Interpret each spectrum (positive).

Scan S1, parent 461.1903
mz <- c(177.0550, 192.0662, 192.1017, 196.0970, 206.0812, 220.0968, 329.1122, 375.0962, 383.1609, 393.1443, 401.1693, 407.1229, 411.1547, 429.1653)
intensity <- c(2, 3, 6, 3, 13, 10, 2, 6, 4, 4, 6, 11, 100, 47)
Ion C23H29N2O8+, likely [M+H]+ of C23H28N2O8; structure open. It comes off at 322 s.
Peak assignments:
- 429.1653: C22H25N2O7+ loss of CH4O
- 411.1547: C22H23N2O6+ loss of CH6O2
- 401.1693: C21H25N2O6+ loss of C2H4O2
- 393.1443: C22H21N2O5+ loss of CH8O3
- 220.0968: C12H14NO3+
- 206.0812: C11H12NO3+
- 192.1017: C11H14NO2+

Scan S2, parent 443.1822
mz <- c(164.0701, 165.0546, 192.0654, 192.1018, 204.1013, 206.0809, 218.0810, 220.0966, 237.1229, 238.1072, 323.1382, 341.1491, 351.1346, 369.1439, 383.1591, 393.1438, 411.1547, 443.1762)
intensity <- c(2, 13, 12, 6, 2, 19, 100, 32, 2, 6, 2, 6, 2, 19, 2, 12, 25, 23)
The ion is C23H27N2O7+. It comes off at 327 s.
Peak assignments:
- 411.1547: C22H23N2O6+ loss of CH4O
- 393.1438: C22H21N2O5+ loss of CH6O2
- 369.1439: C20H21N2O5+ loss of C3H6O2
- 341.1491: C19H21N2O4+
- 238.1072: C12H16NO4+
- 220.0966: C12H14NO3+
- 218.0810: C12H12NO3+
- 206.0809: C11H12NO3+
- 192.1018: C11H14NO2+
- 192.0654: C10H10NO3+
- 165.0546: C9H9O3+

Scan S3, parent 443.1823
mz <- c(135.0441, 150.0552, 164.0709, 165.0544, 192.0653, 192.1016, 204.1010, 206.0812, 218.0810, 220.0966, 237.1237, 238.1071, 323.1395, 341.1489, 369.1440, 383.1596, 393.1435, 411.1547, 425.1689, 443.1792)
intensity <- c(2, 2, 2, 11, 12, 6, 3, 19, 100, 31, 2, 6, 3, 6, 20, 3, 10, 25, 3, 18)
The ion is C23H27N2O7+. It comes off at 328 s.
Peak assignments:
- 443.1792: C23H27N2O7+ precursor
- 411.1547: C22H23N2O6+ loss of CH4O
- 393.1435: C22H21N2O5+ loss of CH6O2
- 369.1440: C20H21N2O5+ loss of C3H6O2
- 341.1489: C19H21N2O4+
- 238.1071: C12H16NO4+
- 220.0966: C12H14NO3+
- 218.0810: C12H12NO3+
- 206.0812: C11H12NO3+
- 192.1016: C11H14NO2+
- 192.0653: C10H10NO3+
- 165.0544: C9H9O3+

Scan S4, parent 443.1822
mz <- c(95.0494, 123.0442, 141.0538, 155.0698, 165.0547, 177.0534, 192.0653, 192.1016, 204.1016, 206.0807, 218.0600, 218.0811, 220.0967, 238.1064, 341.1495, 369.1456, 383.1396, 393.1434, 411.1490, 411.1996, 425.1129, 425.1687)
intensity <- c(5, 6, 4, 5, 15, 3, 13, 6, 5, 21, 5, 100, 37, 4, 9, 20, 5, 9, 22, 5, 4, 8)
The ion is C23H27N2O7+. It comes off at 331 s.
Peak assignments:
- 393.1434: C22H21N2O5+ loss of CH6O2
- 369.1456: C20H21N2O5+ loss of C3H6O2
- 341.1495: C19H21N2O4+
- 238.1064: C12H16NO4+
- 220.0967: C12H14NO3+
- 218.0811: C12H12NO3+
- 218.0600: C15H8NO+
- 206.0807: C11H12NO3+
- 204.1016: C12H14NO2+
- 192.1016: C11H14NO2+
- 192.0653: C10H10NO3+
- 165.0547: C9H9O3+
- 155.0698: C8H11O3+
- 123.0442: C7H7O2+
- 95.0494: C6H7O+

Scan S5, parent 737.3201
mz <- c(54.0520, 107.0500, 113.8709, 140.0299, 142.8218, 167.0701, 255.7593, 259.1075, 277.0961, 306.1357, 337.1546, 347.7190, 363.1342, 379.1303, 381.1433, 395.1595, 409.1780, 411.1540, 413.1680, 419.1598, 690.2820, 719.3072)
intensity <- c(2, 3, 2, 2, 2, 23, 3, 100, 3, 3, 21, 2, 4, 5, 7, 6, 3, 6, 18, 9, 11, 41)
Ion C38H46FN4O10+; neutral C38H45FN4O10, RDBE 18; structure open. It comes off at 339 s.
Peak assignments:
- 719.3072: C38H44FN4O9+ loss of H2O
- 690.2820: C37H41FN3O9+ loss of CH5NO
- 259.1075: C14H15N2O3+
- 167.0701: C9H11O3+

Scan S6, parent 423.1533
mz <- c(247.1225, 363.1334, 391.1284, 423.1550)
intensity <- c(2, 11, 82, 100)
Ion C23H23N2O6+, likely [M+H]+ of C23H22N2O6; structure open. It comes off at 347 s.
Peak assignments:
- 423.1550: C23H23N2O6+ precursor
- 391.1284: C22H19N2O5+ loss of CH4O
- 363.1334: C21H19N2O4+ loss of C2H4O2

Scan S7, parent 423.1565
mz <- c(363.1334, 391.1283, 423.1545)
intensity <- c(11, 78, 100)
Ion C23H23N2O6+, likely [M+H]+ of C23H22N2O6; structure open. It comes off at 349 s.
Peak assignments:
- 423.1545: C23H23N2O6+ precursor
- 391.1283: C22H19N2O5+ loss of CH4O
- 363.1334: C21H19N2O4+ loss of C2H4O2

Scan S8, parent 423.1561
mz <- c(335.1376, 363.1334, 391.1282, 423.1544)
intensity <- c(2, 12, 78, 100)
Ion C23H23N2O6+, likely [M+H]+ of C23H22N2O6; structure open. It comes off at 349 s.
Peak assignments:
- 423.1544: C23H23N2O6+ precursor
- 391.1282: C22H19N2O5+ loss of CH4O
- 363.1334: C21H19N2O4+ loss of C2H4O2

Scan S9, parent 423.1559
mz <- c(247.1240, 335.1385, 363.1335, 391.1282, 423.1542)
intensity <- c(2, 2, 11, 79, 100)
Ion C23H23N2O6+, likely [M+H]+ of C23H22N2O6; structure open. It comes off at 351 s.
Peak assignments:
- 423.1542: C23H23N2O6+ precursor
- 391.1282: C22H19N2O5+ loss of CH4O
- 363.1335: C21H19N2O4+ loss of C2H4O2

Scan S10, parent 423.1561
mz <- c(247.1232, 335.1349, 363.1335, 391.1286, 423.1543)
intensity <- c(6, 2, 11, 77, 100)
Ion C23H23N2O6+, likely [M+H]+ of C23H22N2O6; structure open. It comes off at 352 s.
Peak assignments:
- 423.1543: C23H23N2O6+ precursor
- 391.1286: C22H19N2O5+ loss of CH4O
- 363.1335: C21H19N2O4+ loss of C2H4O2
- 247.1232: C17H15N2+

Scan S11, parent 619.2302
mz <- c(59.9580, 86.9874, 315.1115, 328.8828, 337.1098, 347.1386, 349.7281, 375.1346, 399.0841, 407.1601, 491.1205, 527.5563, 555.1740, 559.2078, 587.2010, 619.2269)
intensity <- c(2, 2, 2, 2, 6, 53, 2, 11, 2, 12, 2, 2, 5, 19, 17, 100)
Ion C33H35N2O10+, likely [M+H]+ of C33H34N2O10; structure open. It comes off at 362 s.
Peak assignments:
- 619.2269: C33H35N2O10+ precursor
- 587.2010: C32H31N2O9+ loss of CH4O
- 559.2078: C31H31N2O8+ loss of C2H4O2
- 555.1740: C31H27N2O8+ loss of C2H8O2
- 407.1601: C23H23N2O5+
- 375.1346: C22H19N2O4+
- 347.1386: C21H19N2O3+
- 337.1098: C23H15NO2+•
- 315.1115: C20H15N2O2+

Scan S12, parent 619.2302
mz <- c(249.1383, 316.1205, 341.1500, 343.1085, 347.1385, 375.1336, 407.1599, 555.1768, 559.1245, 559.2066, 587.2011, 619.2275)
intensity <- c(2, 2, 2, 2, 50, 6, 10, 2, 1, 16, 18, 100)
Ion C33H35N2O10+, likely [M+H]+ of C33H34N2O10; structure open. It comes off at 363 s.
Peak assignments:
- 619.2275: C33H35N2O10+ precursor
- 587.2011: C32H31N2O9+ loss of CH4O
- 559.2066: C31H31N2O8+ loss of C2H4O2
- 555.1768: C31H27N2O8+ loss of C2H8O2
- 407.1599: C23H23N2O5+
- 375.1336: C22H19N2O4+
- 347.1385: C21H19N2O3+
- 343.1085: C21H15N2O3+
- 341.1500: C19H21N2O4+
- 249.1383: C17H17N2+

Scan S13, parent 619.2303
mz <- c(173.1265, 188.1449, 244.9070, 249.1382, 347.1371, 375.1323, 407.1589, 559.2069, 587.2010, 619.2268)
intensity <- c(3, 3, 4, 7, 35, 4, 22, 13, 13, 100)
Ion C33H35N2O10+, likely [M+H]+ of C33H34N2O10; structure open. It comes off at 364 s.
Peak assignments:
- 619.2268: C33H35N2O10+ precursor
- 587.2010: C32H31N2O9+ loss of CH4O
- 559.2069: C31H31N2O8+ loss of C2H4O2
- 407.1589: C23H23N2O5+
- 375.1323: C19H21NO7+•
- 347.1371: C18H21NO6+•
- 249.1382: C17H17N2+

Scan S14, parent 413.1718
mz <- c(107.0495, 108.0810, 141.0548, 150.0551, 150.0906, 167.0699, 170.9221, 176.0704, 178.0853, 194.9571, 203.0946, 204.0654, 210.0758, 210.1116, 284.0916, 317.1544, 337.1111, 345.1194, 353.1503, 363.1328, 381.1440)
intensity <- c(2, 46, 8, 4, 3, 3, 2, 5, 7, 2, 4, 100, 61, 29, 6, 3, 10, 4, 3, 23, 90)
Ion C22H25N2O6+, likely [M+H]+ of C22H24N2O6; structure open. It comes off at 385 s.
Peak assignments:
- 381.1440: C21H21N2O5+ loss of CH4O
- 363.1328: C21H19N2O4+ loss of CH6O2
- 284.0916: C16H14NO4+
- 210.1116: C11H16NO3+
- 210.0758: C10H12NO4+
- 204.0654: C11H10NO3+
- 176.0704: C10H10NO2+
- 150.0551: C8H8NO2+
- 141.0548: C7H9O3+
- 108.0810: C7H10N+

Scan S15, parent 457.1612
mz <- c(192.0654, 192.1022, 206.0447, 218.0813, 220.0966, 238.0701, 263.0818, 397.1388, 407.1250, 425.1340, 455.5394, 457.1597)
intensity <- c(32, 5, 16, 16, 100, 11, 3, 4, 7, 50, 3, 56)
Ion C23H25N2O8+, likely [M+H]+ of C23H24N2O8; structure open. It comes off at 414 s.
Peak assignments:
- 457.1597: C23H25N2O8+ precursor
- 425.1340: C22H21N2O7+ loss of CH4O
- 407.1250: C22H19N2O6+ loss of CH6O2
- 238.0701: C11H12NO5+
- 220.0966: C12H14NO3+
- 218.0813: C12H12NO3+
- 206.0447: C10H8NO4+
- 192.1022: C11H14NO2+
- 192.0654: C10H10NO3+

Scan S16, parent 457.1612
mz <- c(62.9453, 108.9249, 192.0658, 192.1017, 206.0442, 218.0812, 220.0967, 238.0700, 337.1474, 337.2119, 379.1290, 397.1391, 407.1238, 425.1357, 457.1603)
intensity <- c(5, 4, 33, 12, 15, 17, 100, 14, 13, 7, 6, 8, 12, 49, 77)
Ion C23H25N2O8+, likely [M+H]+ of C23H24N2O8; structure open. It comes off at 415 s.
Peak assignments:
- 457.1603: C23H25N2O8+ precursor
- 425.1357: C22H21N2O7+ loss of CH4O
- 407.1238: C22H19N2O6+ loss of CH6O2
- 397.1391: C21H21N2O6+ loss of C2H4O2
- 379.1290: C21H19N2O5+ loss of C2H6O3
- 220.0967: C12H14NO3+
- 218.0812: C12H12NO3+
- 206.0442: C10H8NO4+
- 192.1017: C11H14NO2+
- 192.0658: C10H10NO3+

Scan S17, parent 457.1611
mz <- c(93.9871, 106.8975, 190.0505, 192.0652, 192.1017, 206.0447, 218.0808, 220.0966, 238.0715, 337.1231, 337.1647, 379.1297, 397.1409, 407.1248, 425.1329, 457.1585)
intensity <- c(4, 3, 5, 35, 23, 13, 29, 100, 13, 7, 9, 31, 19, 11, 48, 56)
Ion C23H25N2O8+, likely [M+H]+ of C23H24N2O8; structure open. It comes off at 416 s.
Peak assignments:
- 457.1585: C23H25N2O8+ precursor
- 425.1329: C22H21N2O7+ loss of CH4O
- 407.1248: C22H19N2O6+ loss of CH6O2
- 397.1409: C21H21N2O6+ loss of C2H4O2
- 379.1297: C21H19N2O5+ loss of C2H6O3
- 238.0715: C11H12NO5+
- 220.0966: C12H14NO3+
- 218.0808: C12H12NO3+
- 206.0447: C10H8NO4+
- 192.1017: C11H14NO2+
- 192.0652: C10H10NO3+
- 190.0505: C10H8NO3+

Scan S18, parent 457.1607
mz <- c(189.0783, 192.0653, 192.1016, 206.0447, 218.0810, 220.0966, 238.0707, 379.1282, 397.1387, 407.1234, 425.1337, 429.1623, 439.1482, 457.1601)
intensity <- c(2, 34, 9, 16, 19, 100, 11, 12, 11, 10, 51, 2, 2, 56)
Ion C23H25N2O8+, likely [M+H]+ of C23H24N2O8; structure open. It comes off at 425 s.
Peak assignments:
- 457.1601: C23H25N2O8+ precursor
- 425.1337: C22H21N2O7+ loss of CH4O
- 407.1234: C22H19N2O6+ loss of CH6O2
- 397.1387: C21H21N2O6+ loss of C2H4O2
- 379.1282: C21H19N2O5+ loss of C2H6O3
- 238.0707: C11H12NO5+
- 220.0966: C12H14NO3+
- 218.0810: C12H12NO3+
- 206.0447: C10H8NO4+
- 192.1016: C11H14NO2+
- 192.0653: C10H10NO3+

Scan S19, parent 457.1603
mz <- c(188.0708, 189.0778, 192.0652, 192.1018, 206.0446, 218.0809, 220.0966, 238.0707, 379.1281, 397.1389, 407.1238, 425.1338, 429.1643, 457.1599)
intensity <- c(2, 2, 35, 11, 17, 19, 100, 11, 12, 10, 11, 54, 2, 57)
Ion C23H25N2O8+, likely [M+H]+ of C23H24N2O8; structure open. It comes off at 426 s.
Peak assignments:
- 457.1599: C23H25N2O8+ precursor
- 425.1338: C22H21N2O7+ loss of CH4O
- 407.1238: C22H19N2O6+ loss of CH6O2
- 397.1389: C21H21N2O6+ loss of C2H4O2
- 379.1281: C21H19N2O5+ loss of C2H6O3
- 238.0707: C11H12NO5+
- 220.0966: C12H14NO3+
- 218.0809: C12H12NO3+
- 206.0446: C10H8NO4+
- 192.1018: C11H14NO2+
- 192.0652: C10H10NO3+

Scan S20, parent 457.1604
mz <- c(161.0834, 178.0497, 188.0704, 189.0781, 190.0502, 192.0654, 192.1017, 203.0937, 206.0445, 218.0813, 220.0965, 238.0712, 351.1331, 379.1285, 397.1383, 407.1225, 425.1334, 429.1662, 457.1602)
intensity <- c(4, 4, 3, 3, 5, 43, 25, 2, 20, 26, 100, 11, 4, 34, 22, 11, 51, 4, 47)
Ion C23H25N2O8+, likely [M+H]+ of C23H24N2O8; structure open. It comes off at 427 s.
Peak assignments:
- 457.1602: C23H25N2O8+ precursor
- 429.1662: C22H25N2O7+ loss of CO
- 425.1334: C22H21N2O7+ loss of CH4O
- 407.1225: C22H19N2O6+ loss of CH6O2
- 397.1383: C21H21N2O6+ loss of C2H4O2
- 379.1285: C21H19N2O5+ loss of C2H6O3
- 238.0712: C11H12NO5+
- 220.0965: C12H14NO3+
- 218.0813: C12H12NO3+
- 206.0445: C10H8NO4+
- 192.1017: C11H14NO2+
- 192.0654: C10H10NO3+
- 190.0502: C10H8NO3+

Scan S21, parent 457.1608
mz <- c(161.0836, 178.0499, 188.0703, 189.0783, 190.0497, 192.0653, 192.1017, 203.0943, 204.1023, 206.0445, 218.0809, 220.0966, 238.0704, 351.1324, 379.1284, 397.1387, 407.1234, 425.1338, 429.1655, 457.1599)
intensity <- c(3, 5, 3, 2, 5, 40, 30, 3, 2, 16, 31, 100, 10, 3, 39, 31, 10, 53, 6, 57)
Ion C23H25N2O8+, likely [M+H]+ of C23H24N2O8; structure open. It comes off at 428 s.
Peak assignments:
- 457.1599: C23H25N2O8+ precursor
- 429.1655: C22H25N2O7+ loss of CO
- 425.1338: C22H21N2O7+ loss of CH4O
- 407.1234: C22H19N2O6+ loss of CH6O2
- 397.1387: C21H21N2O6+ loss of C2H4O2
- 379.1284: C21H19N2O5+ loss of C2H6O3
- 238.0704: C11H12NO5+
- 220.0966: C12H14NO3+
- 218.0809: C12H12NO3+
- 206.0445: C10H8NO4+
- 192.1017: C11H14NO2+
- 192.0653: C10H10NO3+
- 190.0497: C10H8NO3+
- 178.0499: C9H8NO3+

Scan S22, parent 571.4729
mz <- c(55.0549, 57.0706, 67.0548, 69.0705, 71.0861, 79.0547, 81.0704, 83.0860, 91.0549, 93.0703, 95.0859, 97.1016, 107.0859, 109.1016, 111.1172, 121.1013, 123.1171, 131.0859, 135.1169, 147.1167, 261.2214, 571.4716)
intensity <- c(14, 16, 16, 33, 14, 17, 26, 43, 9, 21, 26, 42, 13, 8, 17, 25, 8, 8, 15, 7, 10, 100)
The ion is C37H63O4+. It comes off at 433 s.
Peak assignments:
- 571.4716: C37H63O4+ precursor
- 261.2214: C18H29O+
- 147.1167: C11H15+
- 135.1169: C10H15+
- 131.0859: C10H11+
- 123.1171: C9H15+
- 121.1013: C9H13+
- 111.1172: C8H15+
- 109.1016: C8H13+
- 107.0859: C8H11+
- 97.1016: C7H13+
- 95.0859: C7H11+
- 93.0703: C7H9+
- 91.0549: C7H7+
- 83.0860: C6H11+
- 81.0704: C6H9+
- 79.0547: C6H7+
- 71.0861: C5H11+
- 69.0705: C5H9+
- 67.0548: C5H7+
- 57.0706: C4H9+
- 55.0549: C4H7+

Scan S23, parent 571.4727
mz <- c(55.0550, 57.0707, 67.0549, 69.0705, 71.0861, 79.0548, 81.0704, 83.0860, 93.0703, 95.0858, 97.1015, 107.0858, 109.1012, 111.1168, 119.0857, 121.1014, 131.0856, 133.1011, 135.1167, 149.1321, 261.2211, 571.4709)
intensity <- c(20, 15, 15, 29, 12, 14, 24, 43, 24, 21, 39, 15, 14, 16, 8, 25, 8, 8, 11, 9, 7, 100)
The ion is C37H63O4+. Class: Glycerolipids. It comes off at 434 s.
Peak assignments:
- 571.4709: C37H63O4+ precursor
- 261.2211: C18H29O+
- 149.1321: C11H17+
- 135.1167: C10H15+
- 133.1011: C10H13+
- 131.0856: C10H11+
- 121.1014: C9H13+
- 119.0857: C9H11+
- 111.1168: C8H15+
- 109.1012: C8H13+
- 107.0858: C8H11+
- 97.1015: C7H13+
- 95.0858: C7H11+
- 93.0703: C7H9+
- 83.0860: C6H11+
- 81.0704: C6H9+
- 79.0548: C6H7+
- 71.0861: C5H11+
- 69.0705: C5H9+
- 67.0549: C5H7+
- 57.0707: C4H9+
- 55.0550: C4H7+

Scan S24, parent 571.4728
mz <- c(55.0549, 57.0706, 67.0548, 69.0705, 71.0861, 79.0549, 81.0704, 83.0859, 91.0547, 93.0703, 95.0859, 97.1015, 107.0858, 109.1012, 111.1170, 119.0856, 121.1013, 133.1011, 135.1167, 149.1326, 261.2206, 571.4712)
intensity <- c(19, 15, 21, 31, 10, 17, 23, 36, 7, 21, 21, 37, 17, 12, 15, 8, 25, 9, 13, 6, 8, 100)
The ion is C37H63O4+. It comes off at 435 s.
Peak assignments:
- 571.4712: C37H63O4+ precursor
- 261.2206: C18H29O+
- 149.1326: C11H17+
- 135.1167: C10H15+
- 133.1011: C10H13+
- 121.1013: C9H13+
- 119.0856: C9H11+
- 111.1170: C8H15+
- 109.1012: C8H13+
- 107.0858: C8H11+
- 97.1015: C7H13+
- 95.0859: C7H11+
- 93.0703: C7H9+
- 91.0547: C7H7+
- 83.0859: C6H11+
- 81.0704: C6H9+
- 79.0549: C6H7+
- 71.0861: C5H11+
- 69.0705: C5H9+
- 67.0548: C5H7+
- 57.0706: C4H9+
- 55.0549: C4H7+

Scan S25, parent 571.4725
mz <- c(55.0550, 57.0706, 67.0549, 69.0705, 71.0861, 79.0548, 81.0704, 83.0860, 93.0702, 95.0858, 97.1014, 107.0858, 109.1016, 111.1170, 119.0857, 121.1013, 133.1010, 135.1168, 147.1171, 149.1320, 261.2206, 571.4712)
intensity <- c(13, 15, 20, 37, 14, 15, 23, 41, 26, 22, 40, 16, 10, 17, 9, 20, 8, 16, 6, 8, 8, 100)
The ion is C37H63O4+. Class: Glycerolipids. It comes off at 436 s.
Peak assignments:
- 571.4712: C37H63O4+ precursor
- 261.2206: C18H29O+
- 149.1320: C11H17+
- 147.1171: C11H15+
- 135.1168: C10H15+
- 133.1010: C10H13+
- 121.1013: C9H13+
- 119.0857: C9H11+
- 111.1170: C8H15+
- 109.1016: C8H13+
- 107.0858: C8H11+
- 97.1014: C7H13+
- 95.0858: C7H11+
- 93.0702: C7H9+
- 83.0860: C6H11+
- 81.0704: C6H9+
- 79.0548: C6H7+
- 71.0861: C5H11+
- 69.0705: C5H9+
- 67.0549: C5H7+
- 57.0706: C4H9+
- 55.0550: C4H7+

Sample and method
Organism: Ochrosia elliptica
MS platform: Orbitrap Fusion
Sample: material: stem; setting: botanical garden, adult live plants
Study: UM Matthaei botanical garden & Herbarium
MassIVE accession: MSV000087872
